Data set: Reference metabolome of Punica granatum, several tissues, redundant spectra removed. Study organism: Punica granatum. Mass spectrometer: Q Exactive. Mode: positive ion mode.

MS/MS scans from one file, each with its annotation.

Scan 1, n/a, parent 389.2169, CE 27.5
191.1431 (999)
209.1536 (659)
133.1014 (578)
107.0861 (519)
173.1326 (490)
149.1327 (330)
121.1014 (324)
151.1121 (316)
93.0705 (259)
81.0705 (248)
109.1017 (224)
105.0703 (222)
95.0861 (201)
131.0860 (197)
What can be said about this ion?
Likely formula C19H32O8 ([M+H]+, ion C19H33O8+). Likely class: Fatty Acyls. Confidence 0.95.
Assigned peaks: 81.0705 = C6H9+; 93.0705 = C7H9+; 95.0861 = C7H11+; 105.0703 = C8H9+; 107.0861 = C8H11+; 109.1017 = C8H13+; 121.1014 = C9H13+; 131.0860 = C10H11+; 133.1014 = C10H13+; 149.1327 = C11H17+; 151.1121 = C10H15O+; 173.1326 = C13H17+; 191.1431 = C13H19O+; 209.1536 = C13H21O2+

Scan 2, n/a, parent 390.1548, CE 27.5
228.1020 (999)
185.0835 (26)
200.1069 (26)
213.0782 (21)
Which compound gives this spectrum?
Ion formula C20H24NO7+; adduct and structure open. Confidence 0.99.
Assigned peaks: 228.1020 = C14H14NO2+

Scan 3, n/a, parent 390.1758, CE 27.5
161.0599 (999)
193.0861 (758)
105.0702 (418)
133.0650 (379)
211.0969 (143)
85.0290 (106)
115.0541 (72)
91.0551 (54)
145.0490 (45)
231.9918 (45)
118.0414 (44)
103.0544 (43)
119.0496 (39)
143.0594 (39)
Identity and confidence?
C17H24O9, seen as [M+NH4]+. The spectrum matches Syringin, COc1cc(C=CCO)cc(OC)c1OC1OC(CO)C(O)C(O)C1O (MSI level 2). Isomers are not excluded. Class: Organic oxygen compounds / Organooxygen compounds.
Assigned peaks: 85.0290 = C4H5O2+; 91.0551 = C7H7+; 103.0544 = C8H7+; 105.0702 = C8H9+; 115.0541 = C9H7+; 119.0496 = C8H7O+; 133.0650 = C9H9O+; 145.0490 = C6H9O4+; 161.0599 = C10H9O2+; 193.0861 = C11H13O3+; 211.0969 = C11H15O4+

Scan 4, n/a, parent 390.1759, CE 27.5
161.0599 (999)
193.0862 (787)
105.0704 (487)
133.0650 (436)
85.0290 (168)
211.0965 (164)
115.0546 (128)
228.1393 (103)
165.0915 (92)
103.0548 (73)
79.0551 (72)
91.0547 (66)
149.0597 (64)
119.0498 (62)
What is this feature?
C17H24O9, [M+NH4]+: Syringin or an isomer (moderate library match). COc1cc(C=CCO)cc(OC)c1OC1OC(CO)C(O)C(O)C1O. Compound class: Organic oxygen compounds > Organooxygen compounds.
Assigned peaks: 79.0551 = C6H7+; 85.0290 = C4H5O2+; 91.0547 = C7H7+; 103.0548 = C8H7+; 105.0704 = C8H9+; 115.0546 = C9H7+; 119.0498 = C8H7O+; 133.0650 = C9H9O+; 149.0597 = C9H9O2+; 161.0599 = C10H9O2+; 193.0862 = C11H13O3+; 211.0965 = C11H15O4+

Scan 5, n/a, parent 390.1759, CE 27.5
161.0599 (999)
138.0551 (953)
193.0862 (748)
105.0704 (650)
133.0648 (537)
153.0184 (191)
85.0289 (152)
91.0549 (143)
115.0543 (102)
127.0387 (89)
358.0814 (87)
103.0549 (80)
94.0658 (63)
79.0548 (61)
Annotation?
Ion formula C17H28NO9+; adduct and structure open. Confidence 1.00.
Assigned peaks: 79.0548 = C6H7+; 85.0289 = C4H5O2+; 91.0549 = C7H7+; 103.0549 = C8H7+; 105.0704 = C8H9+; 115.0543 = C9H7+; 127.0387 = C6H7O3+; 133.0648 = C9H9O+; 153.0184 = C7H5O4+; 161.0599 = C10H9O2+; 193.0862 = C11H13O3+

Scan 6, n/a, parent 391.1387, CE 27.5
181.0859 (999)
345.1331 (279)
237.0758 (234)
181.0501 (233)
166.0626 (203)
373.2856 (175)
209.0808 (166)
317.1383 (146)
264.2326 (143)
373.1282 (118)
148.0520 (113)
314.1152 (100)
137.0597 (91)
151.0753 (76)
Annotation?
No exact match. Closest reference: a known compound, COc1cc(OC)c2c(c1)OC(c1ccc(OC)c(OC)c1)C(=O)C2O ([M+H]+ 361.1282), shifted by +30.0106 (+CH2O). Formula C20H22O8, [M+H]+. The link is tentative.
Assigned peaks: 137.0597 = C8H9O2+; 148.0520 = C9H8O2+•; 151.0753 = C9H11O2+; 166.0626 = C9H10O3+•; 181.0501 = C9H9O4+; 181.0859 = C10H13O3+; 209.0808 = C11H13O4+; 237.0758 = C12H13O5+; 314.1152 = C18H18O5+•; 317.1383 = C18H21O5+; 345.1331 = C19H21O6+; 373.1282 = C20H21O7+

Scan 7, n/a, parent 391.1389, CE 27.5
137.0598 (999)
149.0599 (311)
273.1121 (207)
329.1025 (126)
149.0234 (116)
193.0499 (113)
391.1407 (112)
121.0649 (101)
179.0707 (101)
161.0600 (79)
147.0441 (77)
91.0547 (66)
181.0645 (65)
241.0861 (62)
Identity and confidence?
Ion formula C20H23O8+; adduct and structure open. Confidence 1.00.
Assigned peaks: 91.0547 = C7H7+; 121.0649 = C8H9O+; 137.0598 = C8H9O2+; 147.0441 = C9H7O2+; 149.0234 = C8H5O3+; 149.0599 = C9H9O2+; 161.0600 = C10H9O2+; 179.0707 = C10H11O3+; 181.0645 = C13H9O+; 193.0499 = C10H9O4+; 241.0861 = C15H13O3+; 273.1121 = C16H17O4+; 329.1025 = C18H17O6+; 391.1407 = C20H23O8+ (precursor)

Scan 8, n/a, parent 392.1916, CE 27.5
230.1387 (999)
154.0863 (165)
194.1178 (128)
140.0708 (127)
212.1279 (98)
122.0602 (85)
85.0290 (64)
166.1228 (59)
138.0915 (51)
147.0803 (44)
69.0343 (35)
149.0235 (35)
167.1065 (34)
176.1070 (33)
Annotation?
Likely formula C17H29NO9 ([M+H]+, ion C17H30NO9+). Confidence 0.95.
Assigned peaks: 85.0290 = C4H5O2+; 122.0602 = C7H8NO+; 138.0915 = C8H12NO+; 140.0708 = C7H10NO2+; 147.0803 = C10H11O+; 154.0863 = C8H12NO2+; 166.1228 = C10H16NO+; 194.1178 = C11H16NO2+; 212.1279 = C11H18NO3+; 230.1387 = C11H20NO4+

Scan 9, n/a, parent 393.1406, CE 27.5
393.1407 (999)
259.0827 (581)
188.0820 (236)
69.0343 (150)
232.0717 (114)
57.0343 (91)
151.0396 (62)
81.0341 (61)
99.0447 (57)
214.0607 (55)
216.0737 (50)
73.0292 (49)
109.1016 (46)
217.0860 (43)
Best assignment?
Likely formula C17H20N4O7 ([M+H]+, ion C17H21N4O7+). Likely class: Pteridines and derivatives. Confidence 0.95.
Assigned peaks: 57.0343 = C3H5O+; 69.0343 = C4H5O+; 73.0292 = C3H5O2+; 81.0341 = C5H5O+; 99.0447 = C5H7O2+; 109.1016 = C8H13+; 151.0396 = C8H7O3+; 188.0820 = C10H10N3O+; 214.0607 = C11H8N3O2+; 217.0860 = C13H13O3+; 232.0717 = C11H10N3O3+; 259.0827 = C12H11N4O3+; 393.1407 = C17H21N4O7+ (precursor)
Chance of each structure for C17H20N4O7 [M+H]+: Cc1cc2c(nc3c(=O)[nH]c(=O)nc-3n2CC(O)C(O)C(O)CO)c(O)c1C (in silico): 0.12; COc1cc2c(cc1C)nc1c(=O)[nH]c(=O)nc-1n2CC(O)C(O)C(O)CO: 0.05; Cc1cc2nc3c(=O)[nH]c(=O)nc-3n(CC(O)C(O)C(O)CO)c2cc1CO: 0.04; Cc1cc2nc3c(=O)[nH]c(=O)nc-3n(CC(O)C(O)C(O)CO)c2c(O)c1C (in silico): 0.04; not listed: 0.75

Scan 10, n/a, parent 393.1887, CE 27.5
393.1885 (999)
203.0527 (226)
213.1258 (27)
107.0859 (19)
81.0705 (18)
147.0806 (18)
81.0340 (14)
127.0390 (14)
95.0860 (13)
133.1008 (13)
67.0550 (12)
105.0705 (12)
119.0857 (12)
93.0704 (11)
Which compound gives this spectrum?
Likely formula C19H30O7 ([M+Na]+, ion C19H30NaO7+). Confidence 0.93.
Assigned peaks: 67.0550 = C5H7+; 81.0340 = C5H5O+; 81.0705 = C6H9+; 93.0704 = C7H9+; 95.0860 = C7H11+; 105.0705 = C8H9+; 107.0859 = C8H11+; 119.0857 = C9H11+; 127.0390 = C6H7O3+; 133.1008 = C10H13+; 147.0806 = C10H11O+; 203.0527 = C6H12NaO6+; 213.1258 = C13H18NaO+; 393.1885 = C19H30NaO7+ (precursor)

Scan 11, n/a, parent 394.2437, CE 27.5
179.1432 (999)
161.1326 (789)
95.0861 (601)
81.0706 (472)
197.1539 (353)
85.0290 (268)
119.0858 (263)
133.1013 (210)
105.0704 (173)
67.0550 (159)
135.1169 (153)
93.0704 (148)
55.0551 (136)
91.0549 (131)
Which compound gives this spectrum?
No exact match. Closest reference: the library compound, CC(=O)CCC1=C(C)C(OC2OC(CO)C(O)C(O)C2O)C(O)CC1(C)C ([M+NH4]+ 406.2435), shifted by -12.0000 (-C). That gives C18H32O8 ([M+NH4]+). Treat the relationship as a lead only.
Assigned peaks: 55.0551 = C4H7+; 67.0550 = C5H7+; 81.0706 = C6H9+; 85.0290 = C4H5O2+; 91.0549 = C7H7+; 93.0704 = C7H9+; 95.0861 = C7H11+; 105.0704 = C8H9+; 119.0858 = C9H11+; 133.1013 = C10H13+; 135.1169 = C10H15+; 161.1326 = C12H17+; 179.1432 = C12H19O+; 197.1539 = C12H21O2+

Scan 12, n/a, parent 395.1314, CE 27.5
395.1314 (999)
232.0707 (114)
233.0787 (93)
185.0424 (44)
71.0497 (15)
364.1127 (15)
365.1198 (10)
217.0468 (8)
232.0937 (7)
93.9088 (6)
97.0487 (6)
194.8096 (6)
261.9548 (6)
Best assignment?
Level 2: Syringin | C17H24O9 | [M+Na]+ | COc1cc(C=CCO)cc(OC)c1OC1OC(CO)C(O)C(O)C1O Stereochemistry is not determined. (Organic oxygen compounds / Organooxygen compounds).
Assigned peaks: 185.0424 = C6H10NaO5+; 217.0468 = C10H10NaO4+; 232.0707 = C11H13NaO4+•; 233.0787 = C11H14NaO4+; 364.1127 = C16H21NaO8+•; 395.1314 = C17H24NaO9+ (precursor)
